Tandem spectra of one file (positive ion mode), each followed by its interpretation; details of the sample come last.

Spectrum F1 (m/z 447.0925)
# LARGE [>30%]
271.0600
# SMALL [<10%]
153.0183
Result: C21H19O11+; most likely C21H18O11 as [M+H]+. No structure assigned. Collision energy 27.5.
Candidates for C21H18O11 [M+H]+, with the chance of each: O=C(O)C1OC(Oc2cc(O)c3c(=O)c(-c4ccc(O)cc4)coc3c2)C(O)C(O)C1O, p=0.16 | other, p=0.84
Assigned peaks: 271.0600 C15H11O5+ loss of C6H8O6 | 153.0183 C7H5O4+

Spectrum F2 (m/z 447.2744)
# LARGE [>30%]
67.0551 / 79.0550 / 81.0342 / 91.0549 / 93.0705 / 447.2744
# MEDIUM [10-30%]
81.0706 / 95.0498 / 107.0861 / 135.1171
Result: Composition C26H39O6+; not identified further. Collision energy 27.5.
Assigned peaks: 447.2744 precursor | 135.1171 C10H15+ | 107.0861 C8H11+ | 95.0498 C6H7O+ | 93.0705 C7H9+ | 91.0549 C7H7+ | 81.0706 C6H9+ | 81.0342 C5H5O+ | 79.0550 C6H7+ | 67.0551 C5H7+

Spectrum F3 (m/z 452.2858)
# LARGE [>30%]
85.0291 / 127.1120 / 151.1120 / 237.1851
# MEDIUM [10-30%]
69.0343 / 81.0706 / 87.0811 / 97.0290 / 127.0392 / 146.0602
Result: C21H42NO9+; most likely C21H38O9 as [M+NH4]+. No structure assigned. Collision energy 27.5.
Assigned peaks: 237.1851 C15H25O2+ | 151.1120 C10H15O+ | 127.1120 C8H15O+ | 127.0392 C6H7O3+ | 97.0290 C5H5O2+ | 87.0811 C5H11O+ | 85.0291 C4H5O2+ | 81.0706 C6H9+ | 69.0343 C4H5O+

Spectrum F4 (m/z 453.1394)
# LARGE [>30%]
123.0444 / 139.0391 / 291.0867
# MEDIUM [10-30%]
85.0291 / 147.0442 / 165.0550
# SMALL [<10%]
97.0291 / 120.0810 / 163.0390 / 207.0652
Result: C21H25O11+; most likely C21H24O11 as [M+H]+. No structure assigned. Collision energy 27.5.
Candidates for C21H24O11 [M+H]+, with the chance of each: Catechin 7-O-glucopyranoside, OCC1OC(Oc2cc(O)c3c(c2)OC(c2ccc(O)c(O)c2)C(O)C3)C(O)C(O)C1O, p=0.50 | Catechin-5-O-glucoside, OCC1OC(Oc2cc(O)cc3c2CC(O)C(c2ccc(O)c(O)c2)O3)C(O)C(O)C1O, p=0.17 | Catechin 4'-O-glucopyranoside, OCC1OC(Oc2ccc(C3Oc4cc(O)cc(O)c4CC3O)cc2O)C(O)C(O)C1O, p=0.07 | Catechin 3'-glucoside, OCC1OC(Oc2cc(C3Oc4cc(O)cc(O)c4CC3O)ccc2O)C(O)C(O)C1O, p=0.05 | other, p=0.21
Assigned peaks: 291.0867 C15H15O6+ loss of C6H10O5 | 207.0652 C11H11O4+ | 165.0550 C9H9O3+ | 163.0390 C9H7O3+ | 147.0442 C9H7O2+ | 139.0391 C7H7O3+ | 123.0444 C7H7O2+ | 97.0291 C5H5O2+ | 85.0291 C4H5O2+

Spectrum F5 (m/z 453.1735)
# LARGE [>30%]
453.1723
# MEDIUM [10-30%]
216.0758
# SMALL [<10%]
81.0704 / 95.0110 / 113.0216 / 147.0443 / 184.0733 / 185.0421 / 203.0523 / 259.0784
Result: C20H30NaO10+; most likely C20H30O10 as [M+Na]+. No structure assigned. Collision energy 27.5.
Candidates for C20H30O10 [M+Na]+, with the chance of each: C=CCc1cc(OC)c(OC(CO)COC2OC(CO)C(O)C(O)C2O)c(OC)c1 (in silico), p=0.12 | COCC=Cc1ccc(OC(CO)COC2OC(CO)C(O)C(O)C2O)c(OC)c1, p=0.07 | other, p=0.81
Assigned peaks: 453.1723 precursor | 259.0784 C9H16NaO7+ loss of C11H14O3 | 216.0758 C11H13NaO3+• | 203.0523 C6H12NaO6+ | 185.0421 C6H10NaO5+ | 184.0733 C9H12O4+• | 147.0443 C9H7O2+ | 113.0216 C3H6NaO3+ | 95.0110 C3H4NaO2+ | 81.0704 C6H9+

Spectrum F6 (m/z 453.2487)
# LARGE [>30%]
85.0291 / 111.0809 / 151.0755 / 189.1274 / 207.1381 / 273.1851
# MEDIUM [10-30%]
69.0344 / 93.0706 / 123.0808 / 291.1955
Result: Composition C24H37O8+; not identified further. Collision energy 27.5.
Assigned peaks: 291.1955 C18H27O3+ loss of C6H10O5 | 273.1851 C18H25O2+ loss of C6H12O6 | 207.1381 C13H19O2+ | 189.1274 C13H17O+ | 151.0755 C9H11O2+ | 123.0808 C8H11O+ | 111.0809 C7H11O+ | 93.0706 C7H9+ | 85.0291 C4H5O2+ | 69.0344 C4H5O+

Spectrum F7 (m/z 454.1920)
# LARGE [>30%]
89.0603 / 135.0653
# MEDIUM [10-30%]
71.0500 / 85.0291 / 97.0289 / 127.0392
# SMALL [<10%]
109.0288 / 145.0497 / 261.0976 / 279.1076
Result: C18H32NO12+; most likely C18H28O12 as [M+NH4]+. No structure assigned. Collision energy 27.5.
Assigned peaks: 279.1076 C11H19O8+ loss of C7H13NO4 | 261.0976 C11H17O7+ loss of C7H15NO5 | 145.0497 C6H9O4+ | 135.0653 C5H11O4+ | 127.0392 C6H7O3+ | 109.0288 C6H5O2+ | 97.0289 C5H5O2+ | 89.0603 C4H9O2+ | 85.0291 C4H5O2+ | 71.0500 C4H7O+

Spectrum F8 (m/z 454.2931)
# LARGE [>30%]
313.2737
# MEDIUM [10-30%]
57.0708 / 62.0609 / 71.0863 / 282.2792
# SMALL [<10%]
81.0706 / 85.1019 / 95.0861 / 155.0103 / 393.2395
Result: [M+H]+ of LPE 16:0, C21H44NO7P (rule-based lipid annotation). Branching and the place of the chain on the backbone are not determined. Collision energy 27.5.
Assigned peaks: 393.2395 C19H38O6P+ loss of C2H7NO | 313.2737 C19H37O3+ loss of C2H8NO4P | 282.2792 C18H36NO+ loss of C3H9O6P | 155.0103 C3H8O5P+ | 95.0861 C7H11+ | 85.1019 C6H13+ | 81.0706 C6H9+ | 71.0863 C5H11+ | 62.0609 C2H8NO+ | 57.0708 C4H9+

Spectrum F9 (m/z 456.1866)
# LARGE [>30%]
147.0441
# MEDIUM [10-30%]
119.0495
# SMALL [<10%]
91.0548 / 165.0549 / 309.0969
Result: C21H30NO10+; most likely C21H26O10 as [M+NH4]+. No structure assigned. Collision energy 27.5.
Assigned peaks: 309.0969 C15H17O7+ loss of C6H13NO3 | 165.0549 C9H9O3+ | 147.0441 C9H7O2+ | 119.0495 C8H7O+ | 91.0548 C7H7+

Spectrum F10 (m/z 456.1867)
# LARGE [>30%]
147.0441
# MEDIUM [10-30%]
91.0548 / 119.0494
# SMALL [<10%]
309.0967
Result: C21H30NO10+; most likely C21H26O10 as [M+NH4]+. No structure assigned. Likely class: Cinnamic acids and derivatives. Collision energy 27.5.
Assigned peaks: 309.0967 C15H17O7+ loss of C6H13NO3 | 147.0441 C9H7O2+ | 119.0494 C8H7O+ | 91.0548 C7H7+

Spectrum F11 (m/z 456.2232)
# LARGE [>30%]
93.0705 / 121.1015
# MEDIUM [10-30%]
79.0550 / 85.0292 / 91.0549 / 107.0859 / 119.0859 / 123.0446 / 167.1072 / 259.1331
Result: C22H34NO9+; most likely C22H30O9 as [M+NH4]+. No structure assigned. Collision energy 27.5.
Assigned peaks: 259.1331 C16H19O3+ loss of C6H15NO6 | 167.1072 C10H15O2+ | 123.0446 C7H7O2+ | 121.1015 C9H13+ | 119.0859 C9H11+ | 107.0859 C8H11+ | 93.0705 C7H9+ | 91.0549 C7H7+ | 85.0292 C4H5O2+ | 79.0550 C6H7+

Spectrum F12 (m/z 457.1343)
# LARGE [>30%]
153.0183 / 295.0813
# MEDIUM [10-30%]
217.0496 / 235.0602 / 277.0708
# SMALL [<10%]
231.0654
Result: C20H25O12+; most likely C20H24O12 as [M+H]+. No structure assigned. Collision energy 27.5.
Assigned peaks: 295.0813 C14H15O7+ loss of C6H10O5 | 277.0708 C14H13O6+ loss of C6H12O6 | 235.0602 C12H11O5+ | 231.0654 C13H11O4+ | 217.0496 C12H9O4+ | 153.0183 C7H5O4+

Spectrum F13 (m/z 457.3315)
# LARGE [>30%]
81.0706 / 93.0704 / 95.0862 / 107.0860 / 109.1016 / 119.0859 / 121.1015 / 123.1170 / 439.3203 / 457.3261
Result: Composition C29H45O4+; not identified further. Collision energy 27.5.
Assigned peaks: 439.3203 C29H43O3+ loss of H2O | 123.1170 C9H15+ | 121.1015 C9H13+ | 119.0859 C9H11+ | 109.1016 C8H13+ | 107.0860 C8H11+ | 95.0862 C7H11+ | 93.0704 C7H9+ | 81.0706 C6H9+

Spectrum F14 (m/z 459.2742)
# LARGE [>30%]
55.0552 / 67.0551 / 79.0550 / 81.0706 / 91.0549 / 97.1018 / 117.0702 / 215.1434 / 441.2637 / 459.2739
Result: Composition C27H39O6+; not identified further. Collision energy 27.5.
Assigned peaks: 459.2739 precursor | 441.2637 C27H37O5+ loss of H2O | 215.1434 C15H19O+ | 117.0702 C9H9+ | 97.1018 C7H13+ | 91.0549 C7H7+ | 81.0706 C6H9+ | 79.0550 C6H7+ | 67.0551 C5H7+ | 55.0552 C4H7+

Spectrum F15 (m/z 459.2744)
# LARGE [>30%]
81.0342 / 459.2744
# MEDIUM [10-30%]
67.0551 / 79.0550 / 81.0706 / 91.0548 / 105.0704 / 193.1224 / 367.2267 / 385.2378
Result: Composition C27H39O6+; not identified further. Collision energy 27.5.
Assigned peaks: 459.2744 precursor | 385.2378 C24H33O4+ loss of C3H6O2 | 367.2267 C24H31O3+ loss of C3H8O3 | 193.1224 C12H17O2+ | 105.0704 C8H9+ | 91.0548 C7H7+ | 81.0706 C6H9+ | 81.0342 C5H5O+ | 79.0550 C6H7+ | 67.0551 C5H7+

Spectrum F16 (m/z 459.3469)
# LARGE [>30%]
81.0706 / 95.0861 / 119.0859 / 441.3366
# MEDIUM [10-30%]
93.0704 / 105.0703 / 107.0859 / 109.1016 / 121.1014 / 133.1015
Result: Composition C29H47O4+; not identified further. Collision energy 27.5.
Assigned peaks: 441.3366 C29H45O3+ loss of H2O | 133.1015 C10H13+ | 121.1014 C9H13+ | 119.0859 C9H11+ | 109.1016 C8H13+ | 107.0859 C8H11+ | 105.0703 C8H9+ | 95.0861 C7H11+ | 93.0704 C7H9+ | 81.0706 C6H9+

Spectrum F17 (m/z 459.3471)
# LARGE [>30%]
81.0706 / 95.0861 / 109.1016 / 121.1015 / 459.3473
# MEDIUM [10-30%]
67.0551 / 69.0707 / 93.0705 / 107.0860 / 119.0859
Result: Composition C29H47O4+; not identified further. Collision energy 27.5.
Assigned peaks: 459.3473 precursor | 121.1015 C9H13+ | 119.0859 C9H11+ | 109.1016 C8H13+ | 107.0860 C8H11+ | 95.0861 C7H11+ | 93.0705 C7H9+ | 81.0706 C6H9+ | 69.0707 C5H9+ | 67.0551 C5H7+

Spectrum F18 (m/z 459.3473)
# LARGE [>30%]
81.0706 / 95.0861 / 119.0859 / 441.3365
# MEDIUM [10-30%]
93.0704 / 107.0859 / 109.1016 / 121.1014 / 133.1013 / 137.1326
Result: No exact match. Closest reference: Methyl Deoxycholate, COC(=O)CCC(C)C1CCC2C3CCC4CC(O)CCC4(C)C3CC(O)C12C ([M+H-H2O]+ 389.3050), shifted by +70.0419 (+C4H6O). 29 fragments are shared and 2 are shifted. Ion formula C29H47O4+. The formula is firmer than the structure. Collision energy 27.5.
Assigned peaks: 441.3365 C29H45O3+ loss of H2O | 133.1013 C10H13+ | 121.1014 C9H13+ | 119.0859 C9H11+ | 109.1016 C8H13+ | 107.0859 C8H11+ | 95.0861 C7H11+ | 93.0704 C7H9+ | 81.0706 C6H9+

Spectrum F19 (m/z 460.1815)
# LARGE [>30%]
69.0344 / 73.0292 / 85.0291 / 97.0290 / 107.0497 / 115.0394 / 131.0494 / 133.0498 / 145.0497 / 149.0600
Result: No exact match. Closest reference: 2-(4-Methoxyphenyl)ethyl 6-O-alpha-L-arabinopyranosyl-beta-D-glucopyranoside, COc1ccc(CCOC2OC(COC3OCC(O)C(O)C3O)C(O)C(O)C2O)cc1 ([M+NH4]+ 464.2126), shifted by -4.0313 (-H4). (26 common, 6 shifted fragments) Formula C20H26O11, [M+NH4]+. The link is tentative. Collision energy 27.5.
Assigned peaks: 149.0600 C9H9O2+ | 145.0497 C6H9O4+ | 133.0498 C5H9O4+ | 131.0494 C9H7O+ | 115.0394 C5H7O3+ | 97.0290 C5H5O2+ | 85.0291 C4H5O2+ | 73.0292 C3H5O2+ | 69.0344 C4H5O+

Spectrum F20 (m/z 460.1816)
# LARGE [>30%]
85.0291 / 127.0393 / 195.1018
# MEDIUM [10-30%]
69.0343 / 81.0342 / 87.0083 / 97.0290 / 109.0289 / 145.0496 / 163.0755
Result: C20H30NO11+; most likely C20H26O11 as [M+NH4]+. No structure assigned. Collision energy 27.5.
Candidates for C20H26O11 [M+NH4]+, with the chance of each: C=CCc1cc(OC)c(OC2OC(COC(=O)CC(=O)O)C(O)C(O)C2O)c(OC)c1 (in silico), p=0.11 | other, p=0.89
Assigned peaks: 195.1018 C11H15O3+ | 163.0755 C10H11O2+ | 145.0496 C6H9O4+ | 127.0393 C6H7O3+ | 109.0289 C6H5O2+ | 97.0290 C5H5O2+ | 87.0083 C3H3O3+ | 85.0291 C4H5O2+ | 81.0342 C5H5O+ | 69.0343 C4H5O+

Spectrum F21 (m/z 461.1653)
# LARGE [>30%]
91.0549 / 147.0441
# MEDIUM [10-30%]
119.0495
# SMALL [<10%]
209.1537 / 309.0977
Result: C20H29O12+; most likely C20H28O12 as [M+H]+. No structure assigned. Likely class: Fatty Acyls. Collision energy 27.5.
Candidates for C20H28O12 [M+H]+, with the chance of each: O=C(C=Cc1ccc(O)cc1)OCC1OC(OCC(O)C(O)C(O)CO)C(O)C(O)C1O (in silico), p=0.21 | other, p=0.79
Assigned peaks: 309.0977 C15H17O7+ loss of C5H12O5 | 209.1537 C13H21O2+ | 147.0441 C9H7O2+ | 119.0495 C8H7O+ | 91.0549 C7H7+

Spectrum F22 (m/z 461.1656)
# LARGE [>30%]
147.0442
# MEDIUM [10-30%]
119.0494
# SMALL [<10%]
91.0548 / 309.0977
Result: C20H29O12+; most likely C20H28O12 as [M+H]+. No structure assigned. Likely class: Fatty Acyls. Collision energy 27.5.
Candidates for C20H28O12 [M+H]+, with the chance of each: O=C(C=Cc1ccc(O)cc1)OCC1OC(OCC(O)C(O)C(O)CO)C(O)C(O)C1O (in silico), p=0.21 | other, p=0.79
Assigned peaks: 309.0977 C15H17O7+ loss of C5H12O5 | 147.0442 C9H7O2+ | 119.0494 C8H7O+ | 91.0548 C7H7+

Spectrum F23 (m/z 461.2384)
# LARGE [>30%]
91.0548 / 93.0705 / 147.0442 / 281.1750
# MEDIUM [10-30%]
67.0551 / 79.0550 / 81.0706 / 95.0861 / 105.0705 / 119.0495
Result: C22H37O10+; most likely C22H36O10 as [M+H]+. No structure assigned. Collision energy 27.5.
Assigned peaks: 281.1750 C16H25O4+ loss of C6H12O6 | 147.0442 C9H7O2+ | 119.0495 C8H7O+ | 105.0705 C8H9+ | 95.0861 C7H11+ | 93.0705 C7H9+ | 91.0548 C7H7+ | 81.0706 C6H9+ | 79.0550 C6H7+ | 67.0551 C5H7+

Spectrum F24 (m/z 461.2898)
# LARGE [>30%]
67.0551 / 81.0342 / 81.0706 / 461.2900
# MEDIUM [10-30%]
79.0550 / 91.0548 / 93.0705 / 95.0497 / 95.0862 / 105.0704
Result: Composition C27H41O6+; not identified further. Collision energy 27.5.
Assigned peaks: 461.2900 precursor | 105.0704 C8H9+ | 95.0862 C7H11+ | 95.0497 C6H7O+ | 93.0705 C7H9+ | 91.0548 C7H7+ | 81.0706 C6H9+ | 81.0342 C5H5O+ | 79.0550 C6H7+ | 67.0551 C5H7+

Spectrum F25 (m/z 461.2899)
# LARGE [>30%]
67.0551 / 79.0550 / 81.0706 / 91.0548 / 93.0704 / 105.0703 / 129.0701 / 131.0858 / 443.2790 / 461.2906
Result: Composition C27H41O6+; not identified further. Collision energy 27.5.
Assigned peaks: 461.2906 precursor | 443.2790 C27H39O5+ loss of H2O | 131.0858 C10H11+ | 129.0701 C10H9+ | 105.0703 C8H9+ | 93.0704 C7H9+ | 91.0548 C7H7+ | 81.0706 C6H9+ | 79.0550 C6H7+ | 67.0551 C5H7+

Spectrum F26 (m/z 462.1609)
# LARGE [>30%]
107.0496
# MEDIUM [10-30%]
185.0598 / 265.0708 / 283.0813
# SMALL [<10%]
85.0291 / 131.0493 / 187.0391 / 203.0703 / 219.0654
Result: Tentative composition C19H28NO12+. Collision energy 27.5.
Assigned peaks: 283.0813 C13H15O7+ loss of C6H13NO5 | 265.0708 C13H13O6+ loss of C6H15NO6 | 219.0654 C12H11O4+ | 203.0703 C12H11O3+ | 187.0391 C11H7O3+ | 185.0598 C12H9O2+ | 131.0493 C9H7O+ | 107.0496 C7H7O+ | 85.0291 C4H5O2+

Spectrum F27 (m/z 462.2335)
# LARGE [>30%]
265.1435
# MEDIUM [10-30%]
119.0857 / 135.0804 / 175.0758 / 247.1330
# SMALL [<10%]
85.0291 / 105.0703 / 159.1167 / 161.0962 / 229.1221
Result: C21H36NO10+; most likely C21H32O10 as [M+NH4]+. No structure assigned. Likely class: Prenol lipids. Collision energy 27.5.
Candidates for C21H32O10 [M+NH4]+, with the chance of each: dihydrophaseic acid 4-O-glucoside, CC(C=CC1(O)C2(C)COC1(C)CC(OC1OC(CO)C(O)C(O)C1O)C2)=CC(=O)O, p=0.27 | CC1C2(OC3OC(CO)C(O)C(O)C3O)CC34CC(=O)OC3(CC(O)C4C)C1(C)CO2, p=0.05 | other, p=0.68
Assigned peaks: 265.1435 C15H21O4+ loss of C6H15NO6 | 247.1330 C15H19O3+ | 229.1221 C15H17O2+ | 175.0758 C11H11O2+ | 161.0962 C11H13O+ | 159.1167 C12H15+ | 135.0804 C9H11O+ | 119.0857 C9H11+ | 105.0703 C8H9+ | 85.0291 C4H5O2+

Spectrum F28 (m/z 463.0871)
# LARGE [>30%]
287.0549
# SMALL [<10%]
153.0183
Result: [M+H]+ of C21H18O12: Luteolin 7-glucuronide, O=C(O)C1OC(Oc2cc(O)c3c(=O)cc(-c4ccc(O)c(O)c4)oc3c2)C(O)C(O)C1O, or an isomer much like it. Collision energy 27.5.
Candidates for C21H18O12 [M+H]+, with the chance of each: Luteolin 7-glucuronide, O=C(O)C1OC(Oc2cc(O)c3c(=O)cc(-c4ccc(O)c(O)c4)oc3c2)C(O)C(O)C1O, p=0.31 | Luteolin 3'-o-glucuronide, O=C(O)C1OC(Oc2cc(-c3cc(=O)c4c(O)cc(O)cc4o3)ccc2O)C(O)C(O)C1O, p=0.05 | other, p=0.64
Assigned peaks: 287.0549 C15H11O6+ loss of C6H8O6 | 153.0183 C7H5O4+

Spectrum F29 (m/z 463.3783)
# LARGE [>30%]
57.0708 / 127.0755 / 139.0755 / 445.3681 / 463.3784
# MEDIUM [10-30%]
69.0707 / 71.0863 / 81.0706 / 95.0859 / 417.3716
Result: Composition C29H51O4+; not identified further. Collision energy 27.5.
Assigned peaks: 463.3784 precursor | 445.3681 C29H49O3+ loss of H2O | 417.3716 C28H49O2+ loss of CH2O2 | 139.0755 C8H11O2+ | 127.0755 C7H11O2+ | 95.0859 C7H11+ | 81.0706 C6H9+ | 71.0863 C5H11+ | 69.0707 C5H9+ | 57.0708 C4H9+

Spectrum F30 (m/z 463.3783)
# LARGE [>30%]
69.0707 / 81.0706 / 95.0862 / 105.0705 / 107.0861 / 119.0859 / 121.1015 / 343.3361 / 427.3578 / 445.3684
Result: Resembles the [M+H]+ spectrum of Protopanaxatriol (CC(C)=CCCC(C)(O)C1CCC2(C)C1C(O)CC1C3(C)CCC(O)C(C)(C)C3C(O)CC12C, m/z 477.3938); the precursor differs by -CH2. (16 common, 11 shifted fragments) That gives C29H50O4 ([M+H]+). The scaffold is a hypothesis. Collision energy 27.5.
Assigned peaks: 121.1015 C9H13+ | 119.0859 C9H11+ | 107.0861 C8H11+ | 105.0705 C8H9+ | 95.0862 C7H11+ | 81.0706 C6H9+ | 69.0707 C5H9+

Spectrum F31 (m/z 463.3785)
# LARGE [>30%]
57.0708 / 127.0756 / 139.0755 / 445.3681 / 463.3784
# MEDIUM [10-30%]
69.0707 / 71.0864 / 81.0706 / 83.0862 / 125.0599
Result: Composition C29H51O4+; not identified further. Collision energy 27.5.
Assigned peaks: 463.3784 precursor | 445.3681 C29H49O3+ loss of H2O | 139.0755 C8H11O2+ | 127.0756 C7H11O2+ | 125.0599 C7H9O2+ | 83.0862 C6H11+ | 81.0706 C6H9+ | 71.0864 C5H11+ | 69.0707 C5H9+ | 57.0708 C4H9+

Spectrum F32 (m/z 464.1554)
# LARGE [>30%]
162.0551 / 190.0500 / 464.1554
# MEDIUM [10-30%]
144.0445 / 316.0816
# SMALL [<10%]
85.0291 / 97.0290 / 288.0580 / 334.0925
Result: Tentative composition C22H26NO10+. Collision energy 27.5.
Assigned peaks: 464.1554 precursor | 334.0925 C16H16NO7+ loss of C6H10O3 | 316.0816 C16H14NO6+ loss of C6H12O4 | 190.0500 C10H8NO3+ | 162.0551 C9H8NO2+ | 144.0445 C9H6NO+ | 97.0290 C5H5O2+ | 85.0291 C4H5O2+

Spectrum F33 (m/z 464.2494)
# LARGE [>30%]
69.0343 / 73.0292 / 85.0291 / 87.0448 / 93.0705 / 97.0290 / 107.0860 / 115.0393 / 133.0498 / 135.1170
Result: Level 3: C21H34O10 | [M+NH4]+ | C1(O)C(OCC2=CCC3CC2C3(C)C)OC(COC2OCC(O)(CO)C2O)C(O)C1O or isomer. Collision energy 27.5.
Assigned peaks: 135.1170 C10H15+ | 133.0498 C5H9O4+ | 115.0393 C5H7O3+ | 107.0860 C8H11+ | 97.0290 C5H5O2+ | 93.0705 C7H9+ | 87.0448 C4H7O2+ | 85.0291 C4H5O2+ | 73.0292 C3H5O2+ | 69.0343 C4H5O+

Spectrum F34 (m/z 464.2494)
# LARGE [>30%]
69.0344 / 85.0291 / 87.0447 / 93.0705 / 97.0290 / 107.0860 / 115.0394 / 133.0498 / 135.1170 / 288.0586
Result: C21H34O10, [M+NH4]+, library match (level 2). SMILES OC1C(OCC2=CCC3CC2C3(C)C)OC(COC2OCC(O)(CO)C2O)C(O)C1O No standard was run, so an isomer is possible. Collision energy 27.5.
Assigned peaks: 135.1170 C10H15+ | 133.0498 C5H9O4+ | 115.0394 C5H7O3+ | 107.0860 C8H11+ | 97.0290 C5H5O2+ | 93.0705 C7H9+ | 87.0447 C4H7O2+ | 85.0291 C4H5O2+ | 69.0344 C4H5O+

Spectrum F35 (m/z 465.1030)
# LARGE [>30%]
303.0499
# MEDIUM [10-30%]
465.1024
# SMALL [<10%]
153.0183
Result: Neutral formula C21H20O12 ([M+H]+); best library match Hyperoside, SMILES O=c1c(OC2OC(CO)C(O)C(O)C2O)c(-c2ccc(O)c(O)c2)oc2cc(O)cc(O)c12. Regioisomers cannot be ruled out by MS2. Collision energy 27.5.
Assigned peaks: 465.1024 precursor | 303.0499 C15H11O7+ loss of C6H10O5 | 153.0183 C7H5O4+

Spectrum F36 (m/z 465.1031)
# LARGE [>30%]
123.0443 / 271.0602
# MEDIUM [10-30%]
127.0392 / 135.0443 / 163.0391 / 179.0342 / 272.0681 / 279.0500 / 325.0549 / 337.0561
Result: Composition C21H21O12+; not identified further. Collision energy 27.5.
Assigned peaks: 337.0561 C15H13O9+ loss of C6H8O3 | 325.0549 C14H13O9+ loss of C7H8O3 | 279.0500 C13H11O7+ loss of C8H10O5 | 272.0681 C15H12O5+• | 271.0602 C15H11O5+ loss of C6H10O7 | 179.0342 C9H7O4+ | 163.0391 C9H7O3+ | 135.0443 C8H7O2+ | 127.0392 C6H7O3+ | 123.0443 C7H7O2+

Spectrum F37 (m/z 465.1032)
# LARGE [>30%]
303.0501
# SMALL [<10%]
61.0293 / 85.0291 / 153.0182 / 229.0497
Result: Putatively Hyperoside (C21H20O12, [M+H]+): O=c1c(OC2OC(CO)C(O)C(O)C2O)c(-c2ccc(O)c(O)c2)oc2cc(O)cc(O)c12 Ambiguous: Isoquercitroside (O=c1c(OC2OC(C(O)CO)C(O)C2O)c(-c2ccc(O)c(O)c2)oc2cc(O)cc(O)c12) fits too. Collision energy 27.5.
Assigned peaks: 303.0501 C15H11O7+ loss of C6H10O5 | 229.0497 C13H9O4+ | 153.0182 C7H5O4+ | 85.0291 C4H5O2+ | 61.0293 C2H5O2+

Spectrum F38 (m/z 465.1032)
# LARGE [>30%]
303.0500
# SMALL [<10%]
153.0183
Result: Composition C21H21O12+; not identified further. Collision energy 27.5.
Assigned peaks: 303.0500 C15H11O7+ loss of C6H10O5 | 153.0183 C7H5O4+

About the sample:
Organism listed for the study: Salix chienii
Acquired on: Q Exactive
Title: Reference metabolome of Salix chienii, several tissues, redundant spectra removed
